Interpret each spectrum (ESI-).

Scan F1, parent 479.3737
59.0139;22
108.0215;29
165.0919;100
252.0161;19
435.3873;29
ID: Ion C29H51O5-, likely [M-H]- of C29H52O5; structure open. (p = 0.97). Retention 530 s. Energy setting: 30.
Annotated peaks: 59.0139 C2H3O2- | 108.0215 C6H4O2-• | 165.0919 C10H13O2-

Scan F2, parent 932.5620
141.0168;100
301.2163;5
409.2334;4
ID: Ion formula C49H84NNaO12P-; adduct and structure open. This ion alone may not settle the call. (p = 0.90). Retention 531 s. Energy setting: 30.
Annotated peaks: 141.0168 C4H6NaO4- | 301.2163 C20H29O2- | 409.2334 C17H39NaO7P-

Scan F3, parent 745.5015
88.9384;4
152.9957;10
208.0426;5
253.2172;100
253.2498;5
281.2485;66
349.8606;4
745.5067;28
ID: Level 3: PG 16:1_18:1 | C40H75O10P | [M-H]-. Retention 531 s. Energy setting: 30.
Annotated peaks: 152.9957 C3H6O5P- | 253.2172 C16H29O2- | 281.2485 C18H33O2- | 745.5067 C40H74O10P- (precursor)

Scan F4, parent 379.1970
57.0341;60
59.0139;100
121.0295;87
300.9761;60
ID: Ion formula C17H31O9-; adduct and structure open. (p = 0.90). Retention 539 s. Energy setting: 30.
Annotated peaks: 57.0341 C3H5O- | 59.0139 C2H3O2- | 121.0295 C7H5O2-

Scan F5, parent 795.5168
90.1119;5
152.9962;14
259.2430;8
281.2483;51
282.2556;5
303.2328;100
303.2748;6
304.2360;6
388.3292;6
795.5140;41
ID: PG 18:1_20:4, C44H77O10P, [M-H]-; phosphatidylglycerol (or its isomer BMP) by its class-specific fragments. Double-bond positions are not determined. Retention 541 s. Energy setting: 30.
Annotated peaks: 152.9962 C3H6O5P- | 259.2430 C19H31- | 281.2483 C18H33O2- | 303.2328 C20H31O2- | 795.5140 C44H76O10P- (precursor)

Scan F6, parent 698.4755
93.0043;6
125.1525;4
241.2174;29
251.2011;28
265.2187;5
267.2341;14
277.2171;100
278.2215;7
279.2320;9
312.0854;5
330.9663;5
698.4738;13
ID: Ion C38H69NO8P-, likely [M-H]- of C38H70NO8P; structure open. Likely class: Glycerophospholipids. (p = 0.98). Retention 551 s. Energy setting: 30.
Annotated peaks: 241.2174 C15H29O2- | 251.2011 C16H27O2- | 277.2171 C18H29O2- | 279.2320 C18H31O2- | 312.0854 C10H19NO8P- | 698.4738 C38H69NO8P- (precursor)

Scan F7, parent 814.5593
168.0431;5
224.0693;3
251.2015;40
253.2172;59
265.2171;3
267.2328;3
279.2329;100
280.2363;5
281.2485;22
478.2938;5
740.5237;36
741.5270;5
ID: [M+CH3COO]- of PC 34:3, C42H78NO8P (rule-based lipid annotation). Retention 554 s. Energy setting: 30.
Annotated peaks: 168.0431 C4H11NO4P- | 251.2015 C16H27O2- | 253.2172 C16H29O2- | 279.2329 C18H31O2- | 281.2485 C18H33O2- | 478.2938 C23H45NO7P- | 740.5237 C41H75NO8P- (loss of C3H6O2)

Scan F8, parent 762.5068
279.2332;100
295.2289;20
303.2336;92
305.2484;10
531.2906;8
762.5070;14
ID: Ion C43H73NO8P-, likely [M-H]- of C43H74NO8P; structure open. (p = 0.99). Retention 564 s. Energy setting: 30.
Annotated peaks: 279.2332 C18H31O2- | 303.2336 C20H31O2- | 305.2484 C20H33O2- | 762.5070 C43H73NO8P- (precursor)

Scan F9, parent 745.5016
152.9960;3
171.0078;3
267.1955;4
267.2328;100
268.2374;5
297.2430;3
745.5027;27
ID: Fragments are those of a phosphatidylglycerol (or its isomer BMP). Mass fits PG 17:1_17:1, C40H75O10P, as [M-H]-. Chain lengths come from the fragments; sn-positions and double-bond positions are open. Retention 568 s. Energy setting: 30.
Annotated peaks: 267.1955 C16H27O3- | 267.2328 C17H31O2- | 745.5027 C40H74O10P- (precursor)

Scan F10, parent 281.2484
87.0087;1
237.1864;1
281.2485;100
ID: Ion formula C18H33O2-; adduct and structure open. This ion alone may not settle the call. (p = 0.94). Retention 572 s. Energy setting: 30.
Annotated peaks: 237.1864 C15H25O2- (loss of C3H8) | 281.2485 C18H33O2- (precursor)

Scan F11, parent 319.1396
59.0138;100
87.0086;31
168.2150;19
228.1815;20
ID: Ion formula C14H23O8-; adduct and structure open. (p = 0.93). Retention 582 s. Energy setting: 30.
Annotated peaks: 59.0138 C2H3O2- | 87.0086 C3H3O3-

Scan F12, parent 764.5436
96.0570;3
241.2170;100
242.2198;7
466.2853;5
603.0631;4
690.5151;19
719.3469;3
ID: Ion C40H79NO10P-, likely [M+CH3COO]- of C38H76NO8P; structure open. (p = 0.94). Retention 582 s. Energy setting: 30.
Annotated peaks: 241.2170 C15H29O2-

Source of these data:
Sample origin: Caenorhabditis elegans
Mass spectrometer: Thermo Orbitrap ID-X Tribrid
Preparation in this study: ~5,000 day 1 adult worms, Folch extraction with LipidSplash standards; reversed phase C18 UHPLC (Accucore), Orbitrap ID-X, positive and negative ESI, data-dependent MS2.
Time: day 1 adult
Medium: NGM plates with OP50, 51 mM NaCl
Material: whole worms (day 1 adults)
Method: negative mode lipidomics, C18
Genotype: osm-8(dr170) mutant
Dataset: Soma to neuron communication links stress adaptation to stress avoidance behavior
